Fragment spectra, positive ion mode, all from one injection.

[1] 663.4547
strong (>30%): 383.1411 [C22H24O4P+] 439.2036 [C26H32O4P+] 495.2664 [C30H40O4P+] 551.3289 [C34H48O4P+]
medium (5-30%): 327.0780 607.3921 [C38H56O4P+ (C4H8 lost)] 663.4520 [precursor]
-> [M+H]+ of Tris(2,4-di-tert-butylphenyl)phosphate (C42H63O4P); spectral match. CC(C)(C)c1cc(C(C)(C)C)ccc1OP(=O)(Oc1ccc(C(C)(C)C)cc1C(C)(C)C)Oc1ccc(C(C)(C)C)cc1C(C)(C)C No standard was run, so an isomer is possible. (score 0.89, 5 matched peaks). Observed at 11.9 min.

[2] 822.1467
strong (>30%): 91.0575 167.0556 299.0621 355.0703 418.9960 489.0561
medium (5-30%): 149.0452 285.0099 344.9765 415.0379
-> No confident match or formula. Observed at 12.6 min.

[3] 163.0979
strong (>30%): 81.0450 [C4H5N2+ (C4H6N2 lost)] 82.0528 122.0714 [C6H8N3+ (C2H3N lost)] 123.0792 [C6H9N3+•] 136.0871 [C7H10N3+ (HCN lost)] 163.0980 [precursor]
medium (5-30%): 95.0605 [C5H7N2+ (C3H4N2 lost)] 97.0762 [C5H9N2+ (C3H2N2 lost)] 140.0820
-> Composition C8H11N4+; not identified further. Confidence 1.00. Observed at 12.6 min.

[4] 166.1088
strong (>30%): 125.0823 [C5H9N4+ (C2H3N lost)] 166.1090 [precursor]
medium (5-30%): 124.0871 [C6H10N3+ (CH2N2 lost)] 149.0821 [C7H9N4+ (NH3 lost)]
-> Composition C7H12N5+; not identified further. Confidence 1.00. Observed at 12.1 min.

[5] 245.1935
strong (>30%): 245.1934 [precursor]
medium (5-30%): 77.0059 [C2H5OS+] 83.0857 [C6H11+] 87.0265 [C4H7S+] 91.0213 [C3H7OS+] 95.0856 [C7H11+] 97.1013 [C7H13+]
weak (<5%): 81.0702 [C6H9+] 111.1170 [C8H15+] 115.0578 [C6H11S+]
-> Ion C14H29OS+, likely [M+H]+ of C14H28OS; structure open. Confidence 0.90. Observed at 12.0 min.

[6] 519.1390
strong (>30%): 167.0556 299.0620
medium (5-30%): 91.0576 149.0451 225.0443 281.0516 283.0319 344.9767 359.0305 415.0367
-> Not annotated. Observed at 11.9 min.

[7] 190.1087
strong (>30%): 149.0822 [C7H9N4+ (C2H3N lost)]
medium (5-30%): 80.0497 [C5H6N+] 85.0398 108.0559 [C5H6N3+ (C4H6N2 lost)] 124.0871 [C6H10N3+ (C3H2N2 lost)] 132.0557 [C7H6N3+ (C2H6N2 lost)] 148.0869 [C8H10N3+ (CH2N2 lost)] 150.0901 173.0824 [C9H9N4+ (NH3 lost)] 190.1083 [precursor]
-> Composition C9H12N5+; not identified further. Confidence 0.99. Observed at 12.6 min.

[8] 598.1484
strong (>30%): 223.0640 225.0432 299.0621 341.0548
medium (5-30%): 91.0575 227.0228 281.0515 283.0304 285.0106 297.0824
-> Unknown. Observed at 12.3 min.

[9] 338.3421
strong (>30%): 81.0701 [C6H9+] 83.0858 [C6H11+] 95.0856 [C7H11+] 97.1013 [C7H13+] 303.3048 [C22H39+ (H2O + NH3 lost)] 321.3156 [C22H41O+ (NH3 lost)] 338.3432 [precursor]
medium (5-30%): 109.1015 [C8H13+] 111.1170 [C8H15+] 135.1171 [C10H15+]
-> Ion C22H44NO+, likely [M+H]+ of C22H43NO; structure open. Confidence 0.96. Observed at 12.5 min.

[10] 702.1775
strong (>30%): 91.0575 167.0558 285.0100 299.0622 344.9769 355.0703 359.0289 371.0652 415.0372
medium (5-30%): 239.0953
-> No confident match or formula. Observed at 12.6 min.

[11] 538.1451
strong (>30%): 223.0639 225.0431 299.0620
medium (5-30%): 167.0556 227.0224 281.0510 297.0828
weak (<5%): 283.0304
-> Unknown. Observed at 11.9 min.

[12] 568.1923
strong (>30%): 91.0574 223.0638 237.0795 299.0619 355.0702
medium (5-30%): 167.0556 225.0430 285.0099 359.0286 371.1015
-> Unassigned. Observed at 11.9 min.

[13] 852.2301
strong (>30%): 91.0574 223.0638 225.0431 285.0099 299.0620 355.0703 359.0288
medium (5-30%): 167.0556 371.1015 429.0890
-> Unknown. Observed at 12.2 min.

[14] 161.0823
strong (>30%): 120.0557 [C6H6N3+ (C2H3N lost)] 121.0635 [C6H7N3+•] 161.0824 [precursor]
medium (5-30%): 79.0293 [C4H3N2+ (C4H6N2 lost)] 93.0448 [C5H5N2+ (C3H4N2 lost)] 134.0714 [C7H8N3+ (HCN lost)] 138.0664
weak (<5%): 119.0606 [C7H7N2+ (CH2N2 lost)]
-> Composition C8H9N4+; not identified further. Confidence 1.00. Observed at 12.2 min.

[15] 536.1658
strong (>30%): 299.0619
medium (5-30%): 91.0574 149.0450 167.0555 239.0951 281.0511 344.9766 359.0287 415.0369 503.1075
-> No annotation. Observed at 12.6 min.

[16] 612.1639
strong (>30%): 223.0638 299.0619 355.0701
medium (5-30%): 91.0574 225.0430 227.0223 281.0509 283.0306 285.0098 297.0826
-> No confident match or formula. Observed at 12.6 min.

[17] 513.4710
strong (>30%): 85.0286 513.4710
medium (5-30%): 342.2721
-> Unknown. Observed at 12.3 min.

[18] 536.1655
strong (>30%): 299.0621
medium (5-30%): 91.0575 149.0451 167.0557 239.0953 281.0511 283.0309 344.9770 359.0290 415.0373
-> Not annotated. Observed at 12.5 min.

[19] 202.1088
strong (>30%): 161.0823 [C8H9N4+ (C2H3N lost)] 202.1088 [precursor]
medium (5-30%): 79.0293 [C4H3N2+] 93.0448 [C5H5N2+] 120.0557 [C6H6N3+ (C4H6N2 lost)] 121.0635 134.0715 [C7H8N3+ (C3H4N2 lost)] 162.0902 175.0978 [C9H11N4+ (HCN lost)] 179.0928
-> Composition C10H12N5+; not identified further. Confidence 0.99. Observed at 12.4 min.

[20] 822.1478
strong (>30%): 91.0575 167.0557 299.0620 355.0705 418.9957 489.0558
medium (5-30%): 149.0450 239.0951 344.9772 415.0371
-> Unknown. Observed at 12.7 min.

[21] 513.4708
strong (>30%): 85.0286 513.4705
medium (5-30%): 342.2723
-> No annotation. Observed at 12.6 min.

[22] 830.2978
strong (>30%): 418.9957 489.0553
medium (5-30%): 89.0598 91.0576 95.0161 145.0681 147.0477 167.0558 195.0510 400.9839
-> Not annotated. Observed at 11.9 min.

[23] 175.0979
strong (>30%): 134.0716 [C7H8N3+ (C2H3N lost)] 135.0792 [C7H9N3+•] 175.0982 [precursor]
medium (5-30%): 83.0606 [C4H7N2+ (C5H4N2 lost)] 93.0450 [C5H5N2+ (C4H6N2 lost)] 107.0606 [C6H7N2+ (C3H4N2 lost)] 148.0871 [C8H10N3+ (HCN lost)]
weak (<5%): 82.0528 111.0554 122.0716 [C6H8N3+ (C3H3N lost)]
-> Composition C9H11N4+; not identified further. Confidence 0.97. Observed at 12.5 min.

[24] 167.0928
strong (>30%): 125.0823 [C5H9N4+ (C2H2O lost)]
medium (5-30%): 109.0762 [C6H9N2+ (CH2N2O lost)] 126.0863 150.1028 167.0928 [precursor]
weak (<5%): 124.0872 [C6H10N3+ (HNCO lost)] 126.1024
-> Ion C7H11N4O+, likely [M+H]+ of C7H10N4O; structure open. Confidence 0.94. Observed at 12.6 min.
Chance of each structure for C7H10N4O [M+H]+: CC(=O)Nc1nc(C)nc(C)n1 (in silico) (6%); CC(=O)Nc1nnc(C)c(C)n1 (in silico) (5%); N-[6-(methylamino)pyrimidin-4-yl]acetamide, CNc1cc(NC(C)=O)ncn1 (4%); something else (85%)

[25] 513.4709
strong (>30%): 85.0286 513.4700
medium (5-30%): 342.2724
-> Unknown. Observed at 12.7 min.

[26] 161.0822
strong (>30%): 120.0558 [C6H6N3+ (C2H3N lost)] 121.0636 [C6H7N3+•] 161.0824 [precursor]
medium (5-30%): 79.0294 [C4H3N2+ (C4H6N2 lost)] 93.0449 [C5H5N2+ (C3H4N2 lost)] 134.0715 [C7H8N3+ (HCN lost)] 138.0664
weak (<5%): 119.0605 [C7H7N2+ (CH2N2 lost)]
-> Composition C8H9N4+; not identified further. Confidence 1.00. Observed at 12.7 min.

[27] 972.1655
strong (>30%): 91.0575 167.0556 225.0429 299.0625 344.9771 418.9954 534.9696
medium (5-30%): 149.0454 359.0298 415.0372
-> No annotation. Observed at 12.4 min.

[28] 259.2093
strong (>30%): 259.2088 [precursor]
medium (5-30%): 81.0701 [C6H9+] 83.0857 [C6H11+] 87.0264 [C4H7S+] 95.0856 [C7H11+] 97.1013 [C7H13+]
weak (<5%): 77.0059 [C2H5OS+] 101.0422 [C5H9S+] 109.1011 [C8H13+] 111.1169 [C8H15+]
-> Ion C15H31OS+, likely [M+H]+ of C15H30OS; structure open. Confidence 0.92. Observed at 12.4 min.

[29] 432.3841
strong (>30%): 93.0700 [C7H9+] 119.0857 [C9H11+] 136.1122 [C9H14N+] 151.1119 [C10H15O+] 168.1385 [C10H18NO+]
medium (5-30%): 91.0540 [C7H7+] 400.3579 [C27H46NO+ (CH4O lost)]
weak (<5%): 95.0855 [C7H11+] 110.0965 [C7H12N+] 138.1279 [C9H16N+]
-> Ion C28H50NO2+, likely [M+H]+ of C28H49NO2; structure open. Confidence 0.73. Observed at 12.3 min.

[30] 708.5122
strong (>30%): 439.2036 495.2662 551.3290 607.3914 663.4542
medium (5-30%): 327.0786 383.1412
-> Unknown. Observed at 11.9 min.

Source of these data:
Source given for the study: environmental samples
Acquired on: Q Exactive
Study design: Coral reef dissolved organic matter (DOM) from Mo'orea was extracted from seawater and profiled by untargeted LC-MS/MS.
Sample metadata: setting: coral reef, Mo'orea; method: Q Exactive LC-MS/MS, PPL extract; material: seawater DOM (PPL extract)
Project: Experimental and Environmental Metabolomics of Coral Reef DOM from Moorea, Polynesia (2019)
